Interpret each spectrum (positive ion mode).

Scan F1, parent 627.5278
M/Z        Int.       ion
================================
70.0655    19         C4H8N+
115.0863   100        C5H11N2O+
116.0704   9          C5H10NO2+
133.0965   4
141.0653   2
159.0758   4          C6H11N2O3+
237.2202   4
305.2938   2
333.2885   9          C21H37N2O+
351.2987   22         C21H39N2O2+
352.2829   13         C21H38NO3+
369.3092   10         C21H41N2O3+
387.3207   1
627.5186   2
Call: C36H71N2O6+; most likely C36H70N2O6 as [M+H]+. No structure assigned. Likely class: Carboxylic acids and derivatives. Retention time: 1207 s.

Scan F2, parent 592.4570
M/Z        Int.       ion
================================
57.0704    7          C4H9+
69.0704    4          C5H9+
71.0860    5          C5H11+
81.0702    6          C6H9+
83.0857    5          C6H11+
95.0853    8          C7H11+
97.1012    3
109.1011   7          C8H13+
124.0059   25         C2H6NO3S+
252.2683   4          C17H34N+
334.2396   100        C17H36NO3S+
352.2500   42         C17H38NO4S+
556.4358   12
574.4481   7          C32H64NO5S+ (H2O lost)
Call: C32H66NO6S+; most likely C32H65NO6S as [M+H]+. No structure assigned. Likely class: Fatty Acyls. Retention time: 1216 s.
Candidates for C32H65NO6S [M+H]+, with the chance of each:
- CC(C)CCCCCCCCCCCC(O)C(CS(=O)(=O)O)NC(=O)C(O)CCCCCCCCCCC(C)C: 0.23
- CCCCCCCCCCCCCCC(O)C(CS(=O)(=O)O)NC(=O)C(O)CCCCCCCCCCCCC: 0.03
- something else: 0.74

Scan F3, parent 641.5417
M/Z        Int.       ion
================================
70.0655    19         C4H8N+
84.0809    14         C5H10N+
115.0864   100        C5H11N2O+
116.0704   8          C5H10NO2+
129.1018   21         C6H13N2O+
130.0858   5          C6H12NO2+
133.0966   3
147.1120   6          C6H15N2O2+
159.0757   4          C6H11N2O3+
347.3042   11         C22H39N2O+
365.3145   25         C22H41N2O2+
366.2984   15         C22H40NO3+
383.3251   24         C22H43N2O3+
641.5417   6          C37H73N2O6+ (precursor)
Call: C37H73N2O6+; most likely C37H72N2O6 as [M+H]+. No structure assigned. Likely class: Carboxylic acids and derivatives. Retention time: 1215 s.
Candidates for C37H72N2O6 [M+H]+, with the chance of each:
- CC(C)CCCCCCCCCCCC(CC(=O)NC(CCCN)C(=O)O)OC(=O)CC(O)CCCCCCCCCC(C)C (in silico): 0.12
- CC(C)CCCCCCCCCCCC(O)CC(=O)NC(CCCN)C(=O)OC(CCCCCCCCCC(C)C)CC(=O)O (in silico): 0.04
- something else: 0.84

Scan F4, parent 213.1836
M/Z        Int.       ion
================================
55.0548    29         C4H7+
57.0704    6          C4H9+
69.0701    27         C5H9+
71.0857    18         C5H11+
83.0857    48         C6H11+
85.1012    7          C6H13+
88.0758    13
95.0855    12         C7H11+
97.1011    100        C7H13+
111.0915   16
111.1166   37         C8H15+
167.1786   23         C12H23+ (CH2O2 lost)
177.1636   7          C13H21+ (2 H2O lost)
213.1839   22         C13H25O2+ (precursor)
Call: The ion is C13H25O2+. Retention time: 1209 s.

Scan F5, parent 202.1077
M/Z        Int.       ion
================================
68.9772    2
104.9386   2
120.0555   4          C6H6N3+ (C4H6N2 lost)
161.0815   100        C8H9N4+ (C2H3N lost)
179.0921   25
202.1074   38         C10H12N5+ (precursor)
Call: The ion is C10H12N5+. Retention time: 1214 s.

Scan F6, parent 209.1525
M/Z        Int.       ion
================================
95.0854    6          C7H11+
109.0646   93         C7H9O+
109.1010   19         C8H13+
117.9592   34
123.0800   6          C8H11O+ (C5H10O lost)
125.0956   5          C8H13O+ (C5H8O lost)
131.0846   5          C10H11+ (C3H10O2 lost)
133.1000   5          C10H13+ (C3H8O2 lost)
135.0797   37         C9H11O+ (C4H10O lost)
135.1161   5          C10H15+ (C3H6O2 lost)
153.1268   7          C10H17O+ (C3H4O lost)
173.1322   18         C13H17+ (2 H2O lost)
191.1423   48         C13H19O+ (H2O lost)
209.1526   100        C13H21O2+ (precursor)
Call: The ion is C13H21O2+. Retention time: 1213 s.

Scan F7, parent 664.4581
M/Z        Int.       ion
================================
57.0704    51         C4H9+
87.0441    20         C4H7O2+
89.0598    100        C4H9O2+
121.0644   14         C8H9O+
133.0854   63         C6H13O3+
147.0796   10         C10H11O+
165.0904   15         C10H13O2+
177.1119   12         C8H17O4+
233.1890   27         C16H25O+
277.2148   41         C18H29O2+
495.2646   8
496.2667   18
523.4658   11
552.3275   17
Call: C34H66NO11+; most likely C34H62O11 as [M+NH4]+. No structure assigned. Retention time: 1208 s.
Candidates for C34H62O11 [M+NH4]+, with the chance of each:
- Oxtoxynol-10, CC(C)(C)CC(C)(C)c1ccc(OCCOCCOCCOCCOCCOCCOCCOCCOCCOCCO)cc1: 0.48
- CCCCCCCCc1ccc(OCCOCCOCCOCCOCCOCCOCCOCCOCCOCCO)cc1: 0.10
- something else: 0.42

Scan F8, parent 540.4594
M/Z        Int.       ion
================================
69.0702    7          C5H9+
76.0396    100        C2H6NO2+
81.0701    8          C6H9+
83.0858    9          C6H11+
95.0855    7          C7H11+
97.1011    10         C7H13+
121.1009   12         C9H13+
123.1163   8          C9H15+
135.1163   13         C10H15+
149.1317   6          C11H17+
205.1941   10         C15H25+
223.2045   20         C15H27O+
298.2362   26         C17H32NO3+
312.2529   14         C18H34NO3+
Call: The ion is C32H62NO5+. Likely class: Carboxylic acids and derivatives. Retention time: 1211 s.

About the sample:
Organism or sample type: Aquimarina amphilecti
Mass spectrometer: Q Exactive Plus
Preparation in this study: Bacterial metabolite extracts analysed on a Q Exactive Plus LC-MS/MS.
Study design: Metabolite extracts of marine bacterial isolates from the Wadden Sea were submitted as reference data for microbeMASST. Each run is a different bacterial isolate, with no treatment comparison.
Setting: Wadden Sea isolate
Material: bacterial metabolite extract
Study: microbeMASST submission MPI Bremen
Tags: Bacteria, Metabolite extract
Accession: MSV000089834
